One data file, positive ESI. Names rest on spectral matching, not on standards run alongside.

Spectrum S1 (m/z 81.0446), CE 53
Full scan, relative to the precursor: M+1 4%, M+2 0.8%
54.0344 (100, C3H4N+ loss of HCN), 81.0451 (34, C4H5N2+ (precursor)), 53.9980 (13), 69.8783 (5), 58.0144 (4)
Annotation: C4H5N2+; most likely C4H4N2 as [M+H]+. No structure assigned. Confidence 0.92. Elutes at 103 s.
Possible structures for C4H4N2 [M+H]+ (probability): Pyrimidine, c1cncnc1 (37%); Pyrazine, c1cnccn1 (28%); Pyridazine, c1ccnnc1 (8%); other (27%)

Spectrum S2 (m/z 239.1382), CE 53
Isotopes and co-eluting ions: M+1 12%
134.0969 (100, C9H12N+), 84.0811 (33, C5H10N+), 80.0498 (22, C5H6N+), 141.0705 (15, C11H9+ loss of CH10N2O3), 197.1289 (11, C10H17N2O2+ loss of C2H2O), 115.0547 (11, C9H7+), 239.1396 (10, C12H19N2O3+ (precursor)), 56.0499 (10, C3H6N+), 142.0784 (10, C11H10+•), 67.0546 (10, C5H7+), 106.0656 (8, C7H8N+), 125.0159 (7), 118.0656 (6, C8H8N+), 119.0736 (5), 205.0419 (5), 177.0477 (5), 132.0813 (5, C9H10N+), 55.0548 (5, C4H7+)
Annotation: C12H19N2O3+; most likely C12H18N2O3 as [M+H]+. No structure assigned. Likely class: Carboxylic acids and derivatives. Confidence 0.93. Elutes at 103 s.
Possible structures for C12H18N2O3 [M+H]+ (probability): CC(=O)NC(CCCCn1cccc1)C(=O)O (in silico) (22%); other (78%)

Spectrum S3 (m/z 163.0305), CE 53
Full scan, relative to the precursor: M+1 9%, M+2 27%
128.0625 (100, C10H8+•), 163.0314 (40, C10H8Cl+ (precursor)), 145.0657 (9), 127.0547 (8, C10H7+ loss of HCl), 102.0467 (8), 155.0610 (7), 95.0496 (5), 78.0467 (5), 126.0475 (2), 103.0544 (2), 53.0391 (1), 98.9074 (1), 63.9032 (1)
Annotation: C10H8Cl+; most likely C10H7Cl as [M+H]+. No structure assigned. Confidence 0.98. Elutes at 106 s.
Possible structures for C10H7Cl [M+H]+ (probability): 1-Chloronaphthalene, Clc1cccc2ccccc12 (30%); 2-Chloronaphthalene, Clc1ccc2ccccc2c1 (10%); other (60%)

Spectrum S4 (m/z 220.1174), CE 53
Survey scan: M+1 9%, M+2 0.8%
90.0553 (100, C3H8NO2+), 220.1187 (71, C9H18NO5+ (precursor)), 70.0291 (38, C3H4NO+), 202.1081 (35, C9H16NO4+ loss of H2O), 67.0546 (33, C5H7+), 124.0762 (21, C7H10NO+ loss of C2H8O4), 184.0975 (19, C9H14NO3+ loss of 2 H2O), 72.0447 (18, C3H6NO+), 56.0136 (18, C2H2NO+), 116.0345 (16, C4H6NO3+), 95.0494 (15, C6H7O+), 98.0239 (15, C4H4NO2+), 57.0704 (14, C4H9+), 85.0651 (12, C5H9O+), 59.0496 (10, C3H7O+), 55.0548 (9, C4H7+), 55.0184 (8, C3H3O+), 142.0870 (8, C7H12NO2+ loss of C2H6O3)
Annotation: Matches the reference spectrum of pantothenic acid. Formula C9H17NO5, ion [M+H]+, structure CC(C)(CO)C(O)C(O)=NCCC(=O)O. Elutes at 106 s.

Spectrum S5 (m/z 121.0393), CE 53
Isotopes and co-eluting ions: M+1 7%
121.0401 (100, C6H5N2O+ (precursor)), 93.0451 (92, C5H5N2+ loss of CO), 66.0342 (38, C4H4N+ loss of C2HNO), 53.0027 (2)
Annotation: Ion formula C6H5N2O+; adduct and structure open. Confidence 0.99. Elutes at 107 s.

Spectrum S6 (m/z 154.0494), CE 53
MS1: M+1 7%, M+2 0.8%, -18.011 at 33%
154.0504 (100, C7H8NO3+ (precursor)), 92.0498 (39, C6H6N+ loss of CH2O3), 93.0531 (19), 53.0392 (11, C4H5+), 108.0448 (11, C6H6NO+ loss of CH2O2), 80.0498 (9, C5H6N+ loss of C2H2O3), 109.0483 (5), 95.0132 (5, C5H3O2+ loss of C2H5NO), 67.0183 (4, C4H3O+ loss of C3H5NO2), 84.0446 (4, C4H6NO+ loss of C3H2O2), 81.0532 (3), 54.0424 (3), 96.0165 (2), 53.0027 (2, C3HO+), 152.0623 (2), 96.0445 (2, C5H6NO+ loss of C2H2O2), 68.0497 (1), 85.0481 (1)
Annotation: Ion formula C7H8NO3+; adduct and structure open. Likely class: Pyridines and derivatives. Confidence 1.00. Elutes at 107 s.

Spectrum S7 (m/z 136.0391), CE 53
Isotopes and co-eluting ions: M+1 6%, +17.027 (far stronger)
92.0498 (100, C6H6N+ loss of CO2), 53.0391 (33, C4H5+ loss of C3HNO2), 108.0449 (32, C6H6NO+ loss of CO), 80.0496 (18, C5H6N+ loss of C2O2), 95.0131 (13, C5H3O2+ loss of C2H3N), 84.0446 (12), 53.0027 (11, C3HO+ loss of C4H5NO), 67.0182 (9, C4H3O+ loss of C3H3NO), 136.0399 (5, C7H6NO2+ (precursor)), 105.9414 (3), 85.9590 (3)
Annotation: Ion formula C7H6NO2+; adduct and structure open. Likely class: Pyridines and derivatives. Confidence 1.00. Elutes at 109 s.

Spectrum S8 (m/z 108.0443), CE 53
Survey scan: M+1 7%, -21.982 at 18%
108.0448 (100, C6H6NO+ (precursor)), 53.0391 (14, C4H5+ loss of C2HNO), 80.0496 (14, C5H6N+ loss of CO), 67.0181 (6, C4H3O+ loss of C2H3N), 91.9495 (2), 77.9618 (2)
Annotation: Ion formula C6H6NO+; adduct and structure open. May be an in-source fragment. Confidence 1.00. Elutes at 110 s.

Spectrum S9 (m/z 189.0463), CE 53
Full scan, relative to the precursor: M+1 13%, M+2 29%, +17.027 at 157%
153.0704 (100, C12H9+ loss of HCl), 154.0783 (59, C12H10+•), 152.0625 (38), 189.0475 (30, C12H10Cl+ (precursor)), 128.0623 (12, C10H8+•), 169.0654 (4), 149.0166 (2), 101.0231 (2), 72.0443 (2), 54.9347 (1)
Annotation: Ion formula C12H10Cl+; adduct and structure open. Confidence 0.99. Elutes at 110 s.
Possible structures (probability): 1-(8-chloronaphthalen-1-yl)ethanol, CC(O)c1cccc2cccc(Cl)c12 as [M+H-H2O]+ (14%); Clc1ccc(-c2ccccc2)cc1 as [M+H]+ (5%); other (81%)

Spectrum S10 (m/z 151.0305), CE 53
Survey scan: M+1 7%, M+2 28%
115.0547 (100, C9H7+ loss of HCl), 116.0626 (79, C9H8+•), 151.0316 (43, C9H8Cl+ (precursor)), 113.9643 (10), 72.9374 (6), 109.0760 (6), 89.0391 (5, C7H5+ loss of C2H3Cl)
Annotation: Ion formula C9H8Cl+; adduct and structure open. Confidence 0.99. Elutes at 113 s.

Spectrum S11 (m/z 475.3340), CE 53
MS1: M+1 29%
120.0812 (100, C8H10N+), 146.0605 (63, C9H8NO+), 475.3373 (54, C28H47N2O2S+ (precursor)), 91.0546 (32, C7H7+), 118.0657 (14, C8H8N+), 203.1187 (14, C12H15N2O+), 175.0873 (12, C10H11N2O+), 57.0703 (10, C4H9+), 95.0494 (8, C6H7O+), 91.9530 (8), 93.0703 (8, C7H9+), 103.0546 (7, C8H7+), 262.2845 (5), 119.0269 (4, C3H7N2OS+), 65.0388 (4, C5H5+), 91.9479 (4), 89.8676 (3)
Annotation: Formula only (level 4): C28H46N2O2S, [M+H]+. Elutes at 117 s.

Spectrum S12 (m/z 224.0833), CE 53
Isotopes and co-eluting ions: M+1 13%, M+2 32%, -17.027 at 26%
125.0158 (100, C7H6Cl+ loss of C5H9NO), 207.0578 (20, C12H12ClO+ loss of NH3), 179.0627 (11, C11H12Cl+ loss of CH3NO), 89.0389 (10), 224.0844 (9, C12H15ClNO+ (precursor)), 128.0624 (8), 115.0546 (8, C9H7+), 116.0624 (8), 129.0702 (7, C10H9+ loss of C2H6ClNO), 153.0703 (6), 67.0546 (5, C5H7+), 98.9999 (5), 163.0314 (4, C10H8Cl+ loss of C2H7NO), 165.0106 (4, C9H6ClO+ loss of C3H9N), 152.0625 (4), 154.0780 (3), 151.0314 (3, C9H8Cl+ loss of C3H7NO), 90.0467 (3)
Annotation: [M+H]+ of C12H14ClNO. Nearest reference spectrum Norketamine, NC1(c2ccccc2Cl)CCCCC1=O; the fit is partial, so an isomer is as likely. Elutes at 119 s.

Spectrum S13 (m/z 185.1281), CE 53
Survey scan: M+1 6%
126.0918 (100, C7H12NO+ loss of C2H5NO), 98.0604 (84, C5H8NO+ loss of C4H9NO), 70.0655 (36, C4H8N+), 69.0339 (16, C4H5O+), 125.1078 (14, C7H13N2+ loss of C2H4O2), 185.1292 (12, C9H17N2O2+ (precursor)), 143.1186 (7, C7H15N2O+ loss of C2H2O), 100.0762 (5, C5H10NO+ loss of C4H7NO), 68.0497 (2), 117.9969 (1)
Annotation: Ion formula C9H17N2O2+; adduct and structure open. Likely class: Pyrrolidines. Confidence 1.00. Elutes at 119 s.

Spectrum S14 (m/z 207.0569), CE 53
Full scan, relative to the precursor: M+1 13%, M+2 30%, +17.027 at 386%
125.0157 (100, C7H6Cl+ loss of C5H6O), 207.0578 (32, C12H12ClO+ (precursor)), 89.0388 (12, C7H5+), 179.0627 (12, C11H12Cl+ loss of CO), 115.0546 (11, C9H7+ loss of C3H5ClO), 128.0624 (11, C10H8+•), 116.0624 (11, C9H8+•), 165.0107 (10, C9H6ClO+ loss of C3H6), 138.9950 (10, C7H4ClO+ loss of C5H8), 129.0702 (9, C10H9+ loss of C2H3ClO), 67.0546 (9, C5H7+), 95.0494 (9, C6H7O+), 141.0106 (8, C7H6ClO+ loss of C5H6), 102.0467 (7), 153.0702 (5, C12H9+ loss of H3ClO), 98.9999 (5, C5H4Cl+), 163.0313 (5, C10H8Cl+ loss of C2H4O), 151.0313 (4)
Annotation: Ion formula C12H12ClO+; adduct and structure open. Confidence 0.99. Elutes at 122 s.

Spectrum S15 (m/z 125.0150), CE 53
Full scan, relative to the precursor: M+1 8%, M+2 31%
125.0158 (100, C7H6Cl+ (precursor)), 89.0389 (44, C7H5+ loss of HCl), 98.9999 (22, C5H4Cl+ loss of C2H2), 90.0468 (17, C7H6+•), 63.0234 (9, C5H3+ loss of C2H3Cl), 72.9842 (5, C3H2Cl+ loss of C4H4), 65.0390 (3, C5H5+ loss of C2HCl), 75.0000 (3, C3H4Cl+ loss of C4H2), 66.0467 (1)
Annotation: Ion formula C7H6Cl+; adduct and structure open. Confidence 0.99. Elutes at 122 s.

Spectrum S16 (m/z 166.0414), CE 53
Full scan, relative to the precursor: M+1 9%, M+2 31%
125.0157 (100, C7H6Cl+ loss of C2H3N), 89.0389 (28, C7H5+ loss of C2H4ClN), 98.9999 (16, C5H4Cl+ loss of C4H5N), 90.0467 (11, C7H6+•), 63.0233 (4), 72.9842 (2), 65.0389 (2)
Annotation: Ion formula C9H9ClN+; adduct and structure open. Likely class: Benzene and substituted derivatives. Confidence 0.99. Elutes at 122 s.

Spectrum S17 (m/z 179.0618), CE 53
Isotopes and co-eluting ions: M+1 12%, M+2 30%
125.0157 (100, C7H6Cl+ loss of C4H6), 89.0388 (16, C7H5+ loss of C4H7Cl), 179.0626 (9, C11H12Cl+ (precursor)), 98.9999 (9, C5H4Cl+ loss of C6H8), 129.0702 (7, C10H9+ loss of CH3Cl), 90.0467 (5), 115.0546 (4), 128.0623 (3), 144.0937 (3), 67.0546 (3), 116.0624 (3), 143.0860 (2), 151.0313 (2), 63.0233 (1), 65.0389 (1)
Annotation: Ion formula C11H12Cl+; adduct and structure open. Likely class: Benzene and substituted derivatives. May be an in-source fragment. Confidence 0.99. Elutes at 122 s.

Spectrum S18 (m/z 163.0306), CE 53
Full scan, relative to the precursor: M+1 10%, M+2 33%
128.0625 (100, C10H8+•), 163.0314 (32, C10H8Cl+ (precursor)), 145.0653 (8), 127.0546 (8, C10H7+ loss of HCl), 102.0467 (8), 155.0610 (7), 95.0495 (4), 78.0468 (4), 126.0469 (3), 53.0391 (1), 103.0545 (1), 51.0236 (1)
Annotation: C10H8Cl+; most likely C10H7Cl as [M+H]+. No structure assigned. Confidence 0.98. Elutes at 128 s.
Possible structures for C10H7Cl [M+H]+ (probability): 1-Chloronaphthalene, Clc1cccc2ccccc12 (30%); 2-Chloronaphthalene, Clc1ccc2ccccc2c1 (10%); other (60%)

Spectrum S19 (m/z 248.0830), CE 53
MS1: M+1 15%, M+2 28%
125.0157 (100, C7H6Cl+), 207.0578 (72, C12H12ClO+ loss of C2H3N), 128.0625 (30, C10H8+•), 138.9950 (18, C7H4ClO+), 89.0388 (17, C7H5+), 153.0703 (17, C12H9+ loss of C2H6ClNO), 163.0314 (15, C10H8Cl+ loss of C4H7NO), 67.0546 (13, C5H7+), 129.0702 (12, C10H9+), 115.0546 (12, C9H7+), 152.0625 (11, C12H8+•), 95.0494 (9, C6H7O+), 154.0783 (9), 98.9999 (9, C5H4Cl+), 116.0624 (9), 189.0471 (8, C12H10Cl+ loss of C2H5NO), 139.0062 (7), 137.0157 (6, C8H6Cl+)
Annotation: Ion formula C14H15ClNO+; adduct and structure open. This ion alone may not settle the call. Confidence 0.95. Elutes at 129 s.

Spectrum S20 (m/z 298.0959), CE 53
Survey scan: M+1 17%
136.0623 (100, C5H6N5+ protonated adenine), 119.0358 (28, C5H3N4+), 61.0111 (19, C2H5S+), 137.0463 (15, C5H5N4O+), 298.0990 (12, C11H16N5O3S+ (precursor)), 75.0266 (9, C3H7S+), 94.0403 (6, C4H4N3+), 92.0249 (5, C4H2N3+), 117.0532 (4), 213.9033 (4)
Annotation: Level 2: 5'-methylthioadenosine | C11H15N5O3S | [M+H]+ | CSCC1OC(n2cnc3c(N)ncnc32)C(O)C1O. Class: Nucleosides, nucleotides, and analogues > 5-deoxyribonucleosides. Elutes at 129 s.

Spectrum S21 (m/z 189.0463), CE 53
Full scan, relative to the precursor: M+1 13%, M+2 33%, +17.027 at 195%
153.0704 (100, C12H9+ loss of HCl), 154.0782 (54, C12H10+•), 152.0626 (37), 189.0472 (29, C12H10Cl+ (precursor)), 128.0625 (6), 169.0658 (5), 149.0156 (2), 115.0548 (2), 145.0649 (1), 155.0611 (1), 126.0464 (1)
Annotation: Ion formula C12H10Cl+; adduct and structure open. Confidence 0.99. Elutes at 132 s.

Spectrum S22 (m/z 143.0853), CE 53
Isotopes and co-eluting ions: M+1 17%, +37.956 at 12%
128.0624 (100, C10H8+•), 143.0859 (37, C11H11+ (precursor)), 95.0494 (20), 115.0548 (15, C9H7+ loss of C2H4), 78.0467 (10, C6H6+•), 91.9518 (10), 50.9650 (8), 57.0651 (8)
Annotation: Ion formula C11H11+; adduct and structure open. Confidence 1.00. Elutes at 132 s.

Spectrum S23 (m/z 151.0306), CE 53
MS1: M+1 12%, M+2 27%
115.0547 (100, C9H7+ loss of HCl), 116.0625 (67, C9H8+•), 151.0315 (45, C9H8Cl+ (precursor)), 72.9375 (12), 91.9534 (11), 91.9476 (10), 87.0043 (9), 113.9638 (8)
Annotation: Ion formula C9H8Cl+; adduct and structure open. Confidence 0.99. Elutes at 135 s.

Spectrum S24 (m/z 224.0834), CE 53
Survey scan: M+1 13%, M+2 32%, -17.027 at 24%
125.0157 (100, C7H6Cl+ loss of C5H9NO), 207.0578 (18, C12H12ClO+ loss of NH3), 89.0388 (11), 179.0627 (10, C11H12Cl+ loss of CH3NO), 128.0624 (9), 115.0546 (9, C9H7+), 116.0624 (8), 224.0843 (8, C12H15ClNO+ (precursor)), 129.0702 (7, C10H9+ loss of C2H6ClNO), 153.0703 (6), 98.9999 (5), 67.0546 (4, C5H7+), 163.0313 (4, C10H8Cl+ loss of C2H7NO), 152.0625 (4), 154.0782 (3), 165.0108 (3, C9H6ClO+ loss of C3H9N), 151.0313 (3, C9H8Cl+ loss of C3H7NO), 90.0466 (3)
Annotation: [M+H]+ of C12H14ClNO. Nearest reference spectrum Norketamine, NC1(c2ccccc2Cl)CCCCC1=O; the fit is partial, so an isomer is as likely. Class: Benzenoids / Benzene and substituted derivatives. Elutes at 141 s.

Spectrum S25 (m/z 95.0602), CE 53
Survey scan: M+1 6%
54.0344 (100, C3H4N+ loss of C2H3N), 55.0422 (4), 79.8706 (2), 58.0388 (2), 63.9953 (2)
Annotation: Ion formula C5H7N2+; adduct and structure open. Confidence 0.98. Elutes at 142 s.

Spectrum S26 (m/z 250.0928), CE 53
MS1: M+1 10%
136.0623 (100, C5H6N5+), 119.0358 (26, C5H3N4+), 127.0127 (19), 250.0943 (13, C10H12N5O3+ (precursor)), 137.0464 (12, C5H5N4O+), 209.0552 (10, C7H7N5O3+•), 67.0182 (9, C4H3O+), 115.0546 (7), 94.0402 (6, C4H4N3+), 128.0625 (5), 100.9972 (5), 165.0286 (5), 222.9777 (4), 140.9922 (4), 95.0495 (4), 123.0136 (3), 67.0544 (3), 54.9267 (3)
Annotation: C10H12N5O3+; most likely C10H11N5O3 as [M+H]+. No structure assigned. Likely class: Imidazopyrimidines. Confidence 0.94. Elutes at 145 s.
Possible structures for C10H11N5O3 [M+H]+ (probability): Nc1ncnc2c1ncn2C1C=C(O)C(CO)O1 (in silico) (13%); Nc1ncnc2c1ncn2C1OC(CO)C=C1O (11%); Nc1ncnc2c1ncn2C1OC(CO)C2OC21 (7%); other (69%)

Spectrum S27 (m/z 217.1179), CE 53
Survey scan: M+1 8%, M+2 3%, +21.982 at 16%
84.0812 (100, C5H10N+), 112.0763 (98, C6H10NO+), 56.0499 (39, C3H6N+), 91.0546 (16, C7H7+), 65.0389 (9, C5H5+), 150.8306 (8)
Annotation: C9H17N2O4+; most likely C9H16N2O4 as [M+H]+. No structure assigned. Likely class: Carboxylic acids and derivatives. Confidence 0.97. Elutes at 146 s.
Possible structures for C9H16N2O4 [M+H]+ (probability): 2-acetamido-6-formamidohexanoic acid, CC(=O)NC(CCCCNC=O)C(=O)O (in silico) (15%); 2,5-Bis(acetylamino)pentanoic acid, CC(=O)NCCCC(NC(C)=O)C(=O)O (3%); 6-acetamido-2-formamidohexanoic acid, CC(=O)NCCCCC(NC=O)C(=O)O (3%); other (79%)

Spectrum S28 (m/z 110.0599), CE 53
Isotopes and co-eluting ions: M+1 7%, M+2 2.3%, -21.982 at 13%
110.0604 (100, C6H8NO+ (precursor)), 65.0390 (85, C5H5+ loss of CH3NO), 92.0499 (65, C6H6N+ loss of H2O), 99.1375 (4), 56.0271 (4), 108.0887 (4)
Annotation: Ion formula C6H8NO+; adduct and structure open. Confidence 1.00. Elutes at 148 s.

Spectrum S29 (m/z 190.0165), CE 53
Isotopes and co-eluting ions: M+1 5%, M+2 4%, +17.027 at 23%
110.0604 (100, C6H8NO+ loss of SO3), 65.0390 (70, C5H5+), 109.0524 (57, C6H7NO+•), 80.0497 (53, C5H6N+), 154.0743 (39), 92.0498 (38, C6H6N+ loss of H2O4S), 156.9781 (25), 155.0822 (24), 88.9294 (20)
Annotation: C6H8NO4S+; most likely C6H7NO4S as [M+H]+. No structure assigned. Likely class: Organic sulfuric acids and derivatives. Confidence 0.97. Elutes at 149 s.
Possible structures for C6H7NO4S [M+H]+ (probability): 2-Aminophenyl sulfate, Nc1ccccc1OS(=O)(=O)O (16%); 4-aminophenyl hydrogen sulfate, Nc1ccc(OS(=O)(=O)O)cc1 (5%); other (79%)

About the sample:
Sample origin: Rattus norvegicus
Mass spectrometer: Thermo Q Exactive Orbitrap
Run details: time: 3 weeks treatment; material: serum; treatment: vehicle (saline); health: chronic social isolation (depression model); group: Chronic social isolation; chromatography: HILIC; SeQuant ZIC-HILIC (150 x 2.1mm,5um)
Dataset: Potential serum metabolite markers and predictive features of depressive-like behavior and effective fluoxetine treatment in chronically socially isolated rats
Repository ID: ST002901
